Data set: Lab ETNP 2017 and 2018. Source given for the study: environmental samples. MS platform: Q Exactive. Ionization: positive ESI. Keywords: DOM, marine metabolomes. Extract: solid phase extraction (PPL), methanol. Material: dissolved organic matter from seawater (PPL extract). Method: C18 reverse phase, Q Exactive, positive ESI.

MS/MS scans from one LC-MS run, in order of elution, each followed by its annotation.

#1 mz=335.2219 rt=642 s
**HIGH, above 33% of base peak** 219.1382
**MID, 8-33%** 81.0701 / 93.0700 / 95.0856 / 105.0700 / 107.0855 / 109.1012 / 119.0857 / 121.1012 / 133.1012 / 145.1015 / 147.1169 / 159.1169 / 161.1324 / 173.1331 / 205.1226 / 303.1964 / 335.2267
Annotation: Ion formula C20H31O4+; adduct and structure open.
Peak formulas, by exact mass: 303.1964 C19H27O3+ (loss of CH4O) | 219.1382 C14H19O2+ (loss of C6H12O2) | 205.1226 C13H17O2+ (loss of C7H14O2) | 173.1331 C13H17+ (loss of C7H14O4) | 161.1324 C12H17+ (loss of C8H14O4) | 159.1169 C12H15+ (loss of C8H16O4) | 147.1169 C11H15+ (loss of C9H16O4) | 133.1012 C10H13+ | 121.1012 C9H13+ | 119.0857 C9H11+ | 109.1012 C8H13+ | 107.0855 C8H11+ | 105.0700 C8H9+ | 95.0856 C7H11+ | 93.0700 C7H9+ | 81.0701 C6H9+

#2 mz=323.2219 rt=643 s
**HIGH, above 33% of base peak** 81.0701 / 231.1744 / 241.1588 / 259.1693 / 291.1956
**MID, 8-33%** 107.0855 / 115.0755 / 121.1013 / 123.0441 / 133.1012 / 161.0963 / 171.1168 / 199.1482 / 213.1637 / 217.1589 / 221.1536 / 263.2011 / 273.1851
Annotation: Ion formula C19H31O4+; adduct and structure open.
Peak formulas, by exact mass: 291.1956 C18H27O3+ (loss of CH4O) | 273.1851 C18H25O2+ (loss of CH6O2) | 263.2011 C17H27O2+ (loss of C2H4O2) | 259.1693 C17H23O2+ (loss of C2H8O2) | 241.1588 C17H21O+ (loss of C2H10O3) | 231.1744 C16H23O+ (loss of C3H8O3) | 221.1536 C14H21O2+ (loss of C5H10O2) | 217.1589 C15H21O+ (loss of C4H10O3) | 213.1637 C16H21+ (loss of C3H10O4) | 171.1168 C13H15+ (loss of C6H16O4) | 161.0963 C11H13O+ (loss of C8H18O3) | 133.1012 C10H13+ (loss of C9H18O4) | 123.0441 C7H7O2+ | 121.1013 C9H13+ | 115.0755 C6H11O2+ | 107.0855 C8H11+ | 81.0701 C6H9+

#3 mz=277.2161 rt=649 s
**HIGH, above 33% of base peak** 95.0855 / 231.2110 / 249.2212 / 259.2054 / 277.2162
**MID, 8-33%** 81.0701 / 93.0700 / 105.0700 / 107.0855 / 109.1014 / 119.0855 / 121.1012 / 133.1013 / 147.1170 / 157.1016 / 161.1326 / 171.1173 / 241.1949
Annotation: Ion formula C18H29O2+; adduct and structure open.
Peak formulas, by exact mass: 277.2162 C18H29O2+ precursor | 259.2054 C18H27O+ (loss of H2O) | 249.2212 C17H29O+ (loss of CO) | 241.1949 C18H25+ (loss of 2 H2O) | 231.2110 C17H27+ (loss of CH2O2) | 161.1326 C12H17+ (loss of C6H12O2) | 147.1170 C11H15+ (loss of C7H14O2) | 133.1013 C10H13+ (loss of C8H16O2) | 121.1012 C9H13+ (loss of C9H16O2) | 119.0855 C9H11+ (loss of C9H18O2) | 109.1014 C8H13+ (loss of C10H16O2) | 107.0855 C8H11+ (loss of C10H18O2) | 105.0700 C8H9+ (loss of C10H20O2) | 95.0855 C7H11+ (loss of C11H18O2) | 93.0700 C7H9+ (loss of C11H20O2) | 81.0701 C6H9+ (loss of C12H20O2)

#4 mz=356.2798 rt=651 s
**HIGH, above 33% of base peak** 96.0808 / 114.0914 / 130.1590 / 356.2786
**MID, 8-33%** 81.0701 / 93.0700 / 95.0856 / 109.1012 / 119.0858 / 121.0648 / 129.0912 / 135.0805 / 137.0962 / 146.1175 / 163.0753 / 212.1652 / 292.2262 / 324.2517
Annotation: Ion formula C20H38NO4+; adduct and structure open.
Peak formulas, by exact mass: 356.2786 C20H38NO4+ precursor | 292.2262 C18H30NO2+ (loss of C2H8O2) | 212.1652 C12H22NO2+ (loss of C8H16O2) | 163.0753 C10H11O2+ (loss of C10H27NO2) | 146.1175 C7H16NO2+ | 137.0962 C9H13O+ | 135.0805 C9H11O+ | 130.1590 C8H20N+ | 129.0912 C7H13O2+ | 121.0648 C8H9O+ | 119.0858 C9H11+ | 114.0914 C6H12NO+ | 109.1012 C8H13+ | 96.0808 C6H10N+ | 95.0856 C7H11+ | 93.0700 C7H9+ | 81.0701 C6H9+

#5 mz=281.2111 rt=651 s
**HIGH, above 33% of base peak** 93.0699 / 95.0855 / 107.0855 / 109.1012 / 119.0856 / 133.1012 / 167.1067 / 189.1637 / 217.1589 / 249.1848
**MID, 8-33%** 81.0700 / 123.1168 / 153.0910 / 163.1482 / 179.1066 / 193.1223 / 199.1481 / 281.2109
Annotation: Ion formula C17H29O3+; adduct and structure open.
Peak formulas, by exact mass: 281.2109 C17H29O3+ precursor | 249.1848 C16H25O2+ (loss of CH4O) | 217.1589 C15H21O+ (loss of C2H8O2) | 199.1481 C15H19+ (loss of C2H10O3) | 193.1223 C12H17O2+ (loss of C5H12O) | 189.1637 C14H21+ (loss of C3H8O3) | 179.1066 C11H15O2+ (loss of C6H14O) | 167.1067 C10H15O2+ (loss of C7H14O) | 163.1482 C12H19+ (loss of C5H10O3) | 153.0910 C9H13O2+ (loss of C8H16O) | 133.1012 C10H13+ (loss of C7H16O3) | 123.1168 C9H15+ (loss of C8H14O3) | 119.0856 C9H11+ (loss of C8H18O3) | 109.1012 C8H13+ (loss of C9H16O3) | 107.0855 C8H11+ (loss of C9H18O3) | 95.0855 C7H11+ (loss of C10H18O3) | 93.0699 C7H9+ (loss of C10H20O3) | 81.0700 C6H9+

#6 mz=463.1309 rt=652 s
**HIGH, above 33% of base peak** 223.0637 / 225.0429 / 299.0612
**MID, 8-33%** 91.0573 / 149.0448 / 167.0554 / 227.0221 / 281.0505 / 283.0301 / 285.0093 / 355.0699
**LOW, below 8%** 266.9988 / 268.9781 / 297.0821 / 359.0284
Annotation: [M+H-2H2O]+ of C23H25F3N2O5S; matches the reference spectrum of CC1CN(c2ccc(OC(F)(F)F)cc2)CC(C)N1S(=O)(=O)c1cccc2c1CC(C(=O)O)C2. A positional isomer or stereoisomer could give the same spectrum.
Peak formulas, by exact mass: 359.0284 C17H9F2N2O3S+ (loss of C6H13F) | 299.0612 C16H13NO3S+• | 297.0821 C20H10FN2+ (loss of C3H12F2O3S) | 283.0301 C15H9NO3S+• | 281.0505 C16H11NO2S+• | 91.0573 C4H11S+

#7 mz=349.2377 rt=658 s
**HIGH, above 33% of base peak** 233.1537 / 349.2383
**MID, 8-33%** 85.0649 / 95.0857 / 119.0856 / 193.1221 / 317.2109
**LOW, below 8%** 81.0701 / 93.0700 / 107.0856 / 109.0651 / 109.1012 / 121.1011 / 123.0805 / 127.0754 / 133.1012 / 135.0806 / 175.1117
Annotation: Ion C21H33O4+, likely [M+H]+ of C21H32O4; structure open.
Peak formulas, by exact mass: 349.2383 C21H33O4+ precursor | 317.2109 C20H29O3+ (loss of CH4O) | 233.1537 C15H21O2+ (loss of C6H12O2) | 193.1221 C12H17O2+ (loss of C9H16O2) | 175.1117 C12H15O+ (loss of C9H18O3) | 135.0806 C9H11O+ | 133.1012 C10H13+ | 127.0754 C7H11O2+ | 123.0805 C8H11O+ | 121.1011 C9H13+ | 119.0856 C9H11+ | 109.1012 C8H13+ | 109.0651 C7H9O+ | 107.0856 C8H11+ | 95.0857 C7H11+ | 93.0700 C7H9+ | 85.0649 C5H9O+ | 81.0701 C6H9+

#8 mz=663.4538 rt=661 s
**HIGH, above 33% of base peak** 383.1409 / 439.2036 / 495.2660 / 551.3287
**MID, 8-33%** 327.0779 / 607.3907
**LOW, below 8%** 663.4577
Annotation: Neutral formula C42H63O4P ([M+H]+); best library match Tris(2,4-di-tert-butylphenyl)phosphate, SMILES CC(C)(C)c1ccc(OP(=O)(Oc2ccc(C(C)(C)C)cc2C(C)(C)C)Oc2ccc(C(C)(C)C)cc2C(C)(C)C)c(C(C)(C)C)c1. Compound class: Organic acids and derivatives / Organic phosphoric acids and derivatives.
Peak formulas, by exact mass: 663.4577 C42H64O4P+ precursor | 607.3907 C38H56O4P+ (loss of C4H8) | 551.3287 C34H48O4P+ (loss of C8H16) | 495.2660 C30H40O4P+ (loss of C12H24) | 439.2036 C26H32O4P+ | 383.1409 C22H24O4P+

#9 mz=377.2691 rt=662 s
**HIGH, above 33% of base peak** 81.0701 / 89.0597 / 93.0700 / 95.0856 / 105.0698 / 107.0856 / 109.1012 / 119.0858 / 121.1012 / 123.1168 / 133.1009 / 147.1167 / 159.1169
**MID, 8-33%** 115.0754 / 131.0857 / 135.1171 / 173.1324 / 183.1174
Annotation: Ion C23H37O4+, likely [M+H]+ of C23H36O4; structure open.
Peak formulas, by exact mass: 183.1174 C14H15+ (loss of C9H22O4) | 173.1324 C13H17+ | 159.1169 C12H15+ | 147.1167 C11H15+ | 135.1171 C10H15+ | 133.1009 C10H13+ | 131.0857 C10H11+ | 123.1168 C9H15+ | 121.1012 C9H13+ | 119.0858 C9H11+ | 115.0754 C6H11O2+ | 109.1012 C8H13+ | 107.0856 C8H11+ | 105.0698 C8H9+ | 95.0856 C7H11+ | 93.0700 C7H9+ | 81.0701 C6H9+

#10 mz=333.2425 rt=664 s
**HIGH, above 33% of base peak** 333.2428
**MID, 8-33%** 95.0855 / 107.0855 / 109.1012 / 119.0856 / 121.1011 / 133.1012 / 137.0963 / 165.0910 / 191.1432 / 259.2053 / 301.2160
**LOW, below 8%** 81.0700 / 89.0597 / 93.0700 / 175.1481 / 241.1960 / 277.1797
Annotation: Ion C21H33O3+, likely [M+H]+ of C21H32O3; structure open.
Peak formulas, by exact mass: 333.2428 C21H33O3+ precursor | 301.2160 C20H29O2+ (loss of CH4O) | 277.1797 C17H25O3+ (loss of C4H8) | 259.2053 C18H27O+ (loss of C3H6O2) | 241.1960 C18H25+ (loss of C3H8O3) | 191.1432 C13H19O+ (loss of C8H14O2) | 175.1481 C13H19+ (loss of C8H14O3) | 165.0910 C10H13O2+ (loss of C11H20O) | 137.0963 C9H13O+ (loss of C12H20O2) | 133.1012 C10H13+ | 121.1011 C9H13+ | 119.0856 C9H11+ | 109.1012 C8H13+ | 107.0855 C8H11+ | 95.0855 C7H11+ | 93.0700 C7H9+ | 81.0700 C6H9+

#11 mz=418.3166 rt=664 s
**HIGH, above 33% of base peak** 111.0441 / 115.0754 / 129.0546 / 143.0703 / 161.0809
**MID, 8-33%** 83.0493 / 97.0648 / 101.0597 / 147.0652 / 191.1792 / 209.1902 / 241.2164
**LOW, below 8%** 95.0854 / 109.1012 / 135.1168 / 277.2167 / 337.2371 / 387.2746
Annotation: Ion C22H44NO6+, likely [M+NH4]+ of C22H40O6; structure open. Likely class: Fatty Acyls.
Peak formulas, by exact mass: 387.2746 C21H39O6+ (loss of CH5N) | 337.2371 C20H33O4+ (loss of C2H11NO2) | 241.2164 C15H29O2+ (loss of C7H15NO4) | 209.1902 C14H25O+ | 191.1792 C14H23+ | 161.0809 C7H13O4+ | 147.0652 C6H11O4+ | 143.0703 C7H11O3+ | 135.1168 C10H15+ | 129.0546 C6H9O3+ | 115.0754 C6H11O2+ | 111.0441 C6H7O2+ | 109.1012 C8H13+ | 101.0597 C5H9O2+ | 97.0648 C6H9O+ | 83.0493 C5H7O+

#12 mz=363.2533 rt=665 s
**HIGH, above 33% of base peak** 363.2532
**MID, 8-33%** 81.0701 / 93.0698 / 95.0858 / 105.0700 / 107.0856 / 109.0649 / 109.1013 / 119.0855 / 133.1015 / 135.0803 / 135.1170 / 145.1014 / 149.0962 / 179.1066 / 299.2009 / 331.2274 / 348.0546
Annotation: Ion formula C22H35O4+; adduct and structure open.
Peak formulas, by exact mass: 363.2532 C22H35O4+ precursor | 331.2274 C21H31O3+ (loss of CH4O) | 299.2009 C20H27O2+ (loss of C2H8O2) | 179.1066 C11H15O2+ (loss of C11H20O2) | 149.0962 C10H13O+ | 135.1170 C10H15+ | 135.0803 C9H11O+ | 133.1015 C10H13+ | 119.0855 C9H11+ | 109.1013 C8H13+ | 109.0649 C7H9O+ | 107.0856 C8H11+ | 105.0700 C8H9+ | 95.0858 C7H11+ | 93.0698 C7H9+ | 81.0701 C6H9+

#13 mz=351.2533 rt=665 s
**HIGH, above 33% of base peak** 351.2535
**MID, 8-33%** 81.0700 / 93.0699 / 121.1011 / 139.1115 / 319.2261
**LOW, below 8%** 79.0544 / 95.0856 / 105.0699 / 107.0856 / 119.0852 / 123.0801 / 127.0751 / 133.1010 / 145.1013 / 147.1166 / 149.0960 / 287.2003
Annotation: Ion formula C21H35O4+; adduct and structure open.
Peak formulas, by exact mass: 351.2535 C21H35O4+ precursor | 319.2261 C20H31O3+ (loss of CH4O) | 287.2003 C19H27O2+ (loss of C2H8O2) | 149.0960 C10H13O+ | 147.1166 C11H15+ | 139.1115 C9H15O+ | 133.1010 C10H13+ | 127.0751 C7H11O2+ | 123.0801 C8H11O+ | 121.1011 C9H13+ | 119.0852 C9H11+ | 107.0856 C8H11+ | 105.0699 C8H9+ | 95.0856 C7H11+ | 93.0699 C7H9+ | 81.0700 C6H9+ | 79.0544 C6H7+

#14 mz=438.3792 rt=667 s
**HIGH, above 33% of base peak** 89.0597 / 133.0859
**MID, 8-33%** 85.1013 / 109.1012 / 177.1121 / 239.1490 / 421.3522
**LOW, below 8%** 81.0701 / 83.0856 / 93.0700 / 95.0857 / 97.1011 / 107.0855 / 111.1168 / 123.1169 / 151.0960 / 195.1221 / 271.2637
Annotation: Ion C23H52NO6+, likely [M+NH4]+ of C23H48O6; structure open. Likely class: Organooxygen compounds.
Structure candidates for C23H48O6 [M+NH4]+, most likely first: 2-[2-[2-[2-(2-tridecoxyethoxy)ethoxy]ethoxy]ethoxy]ethanol, CCCCCCCCCCCCCOCCOCCOCCOCCOCCO 0.30 | something else 0.70
Peak formulas, by exact mass: 421.3522 C23H49O6+ (loss of NH3) | 239.1490 C10H23O6+ (loss of C13H29N) | 195.1221 C8H19O5+ | 151.0960 C6H15O4+ | 123.1169 C9H15+ | 111.1168 C8H15+ | 109.1012 C8H13+ | 107.0855 C8H11+ | 95.0857 C7H11+ | 85.1013 C6H13+ | 83.0856 C6H11+ | 81.0701 C6H9+

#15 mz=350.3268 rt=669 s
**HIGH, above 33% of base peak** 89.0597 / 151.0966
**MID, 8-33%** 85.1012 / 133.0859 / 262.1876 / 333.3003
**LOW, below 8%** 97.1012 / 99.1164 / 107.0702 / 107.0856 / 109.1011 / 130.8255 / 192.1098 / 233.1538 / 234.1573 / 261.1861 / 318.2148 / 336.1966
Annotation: Ion C19H44NO4+, likely [M+NH4]+ of C19H40O4; structure open. Likely class: Organooxygen compounds.
Structure candidates for C19H40O4 [M+NH4]+, most likely first: 2-[2-(2-tridecoxyethoxy)ethoxy]ethanol, CCCCCCCCCCCCCOCCOCCOCCO 0.43 | 2-[2-[2-(11-methyldodecoxy)ethoxy]ethoxy]ethanol, CC(C)CCCCCCCCCCOCCOCCOCCO 0.03 | something else 0.54
Peak formulas, by exact mass: 333.3003 C19H41O4+ (loss of NH3) | 151.0966 C6H15O4+ (loss of C13H29N) | 97.1012 C7H13+ | 85.1012 C6H13+

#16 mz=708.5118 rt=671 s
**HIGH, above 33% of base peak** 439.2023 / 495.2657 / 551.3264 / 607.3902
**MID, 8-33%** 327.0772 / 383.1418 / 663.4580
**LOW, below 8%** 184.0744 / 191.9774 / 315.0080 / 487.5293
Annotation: Unassigned.

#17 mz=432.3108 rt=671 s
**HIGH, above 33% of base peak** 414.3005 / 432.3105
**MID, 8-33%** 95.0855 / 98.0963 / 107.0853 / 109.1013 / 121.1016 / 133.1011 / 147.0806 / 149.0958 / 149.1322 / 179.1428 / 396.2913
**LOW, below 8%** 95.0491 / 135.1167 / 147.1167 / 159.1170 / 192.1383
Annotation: Ion formula C26H42NO4+; adduct and structure open.
Peak formulas, by exact mass: 432.3105 C26H42NO4+ precursor | 414.3005 C26H40NO3+ (loss of H2O) | 396.2913 C26H38NO2+ (loss of 2 H2O) | 192.1383 C12H18NO+ | 179.1428 C12H19O+ | 159.1170 C12H15+ | 149.1322 C11H17+ | 149.0958 C10H13O+ | 147.1167 C11H15+ | 147.0806 C10H11O+ | 135.1167 C10H15+ | 133.1011 C10H13+ | 121.1016 C9H13+ | 109.1013 C8H13+ | 107.0853 C8H11+ | 98.0963 C6H12N+ | 95.0855 C7H11+ | 95.0491 C6H7O+

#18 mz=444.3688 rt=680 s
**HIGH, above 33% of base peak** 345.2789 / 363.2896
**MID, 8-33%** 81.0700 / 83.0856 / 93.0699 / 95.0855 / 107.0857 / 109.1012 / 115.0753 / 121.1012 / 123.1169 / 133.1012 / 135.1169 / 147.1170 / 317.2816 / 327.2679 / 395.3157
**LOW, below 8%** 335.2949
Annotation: Ion C25H50NO5+, likely [M+NH4]+ of C25H46O5; structure open. Likely class: Fatty Acyls.
Peak formulas, by exact mass: 395.3157 C24H43O4+ (loss of CH7NO) | 363.2896 C23H39O3+ (loss of C2H11NO2) | 345.2789 C23H37O2+ (loss of C2H13NO3) | 335.2949 C22H39O2+ (loss of C3H11NO3) | 327.2679 C23H35O+ (loss of C2H15NO4) | 147.1170 C11H15+ | 135.1169 C10H15+ | 133.1012 C10H13+ | 123.1169 C9H15+ | 121.1012 C9H13+ | 115.0753 C6H11O2+ | 109.1012 C8H13+ | 107.0857 C8H11+ | 95.0855 C7H11+ | 93.0699 C7H9+ | 83.0856 C6H11+ | 81.0700 C6H9+

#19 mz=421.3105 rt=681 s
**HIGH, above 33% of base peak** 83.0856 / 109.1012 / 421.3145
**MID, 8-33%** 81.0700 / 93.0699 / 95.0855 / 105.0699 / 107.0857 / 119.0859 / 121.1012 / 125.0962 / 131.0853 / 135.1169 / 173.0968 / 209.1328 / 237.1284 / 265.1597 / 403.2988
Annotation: Unassigned.

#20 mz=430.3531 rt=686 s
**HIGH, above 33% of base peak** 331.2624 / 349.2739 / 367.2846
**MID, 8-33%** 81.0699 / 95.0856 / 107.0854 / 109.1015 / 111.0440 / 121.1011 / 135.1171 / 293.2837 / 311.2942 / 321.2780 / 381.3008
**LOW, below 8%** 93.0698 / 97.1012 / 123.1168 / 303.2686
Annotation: Ion formula C24H48NO5+; adduct and structure open.
Peak formulas, by exact mass: 381.3008 C23H41O4+ (loss of CH7NO) | 367.2846 C22H39O4+ (loss of C2H9NO) | 349.2739 C22H37O3+ (loss of C2H11NO2) | 331.2624 C22H35O2+ (loss of C2H13NO3) | 321.2780 C21H37O2+ (loss of C3H11NO3) | 311.2942 C20H39O2+ (loss of C4H9NO3) | 303.2686 C21H35O+ (loss of C3H13NO4) | 293.2837 C20H37O+ (loss of C4H11NO4) | 135.1171 C10H15+ | 123.1168 C9H15+ | 121.1011 C9H13+ | 111.0440 C6H7O2+ | 109.1015 C8H13+ | 107.0854 C8H11+ | 97.1012 C7H13+ | 95.0856 C7H11+ | 93.0698 C7H9+ | 81.0699 C6H9+
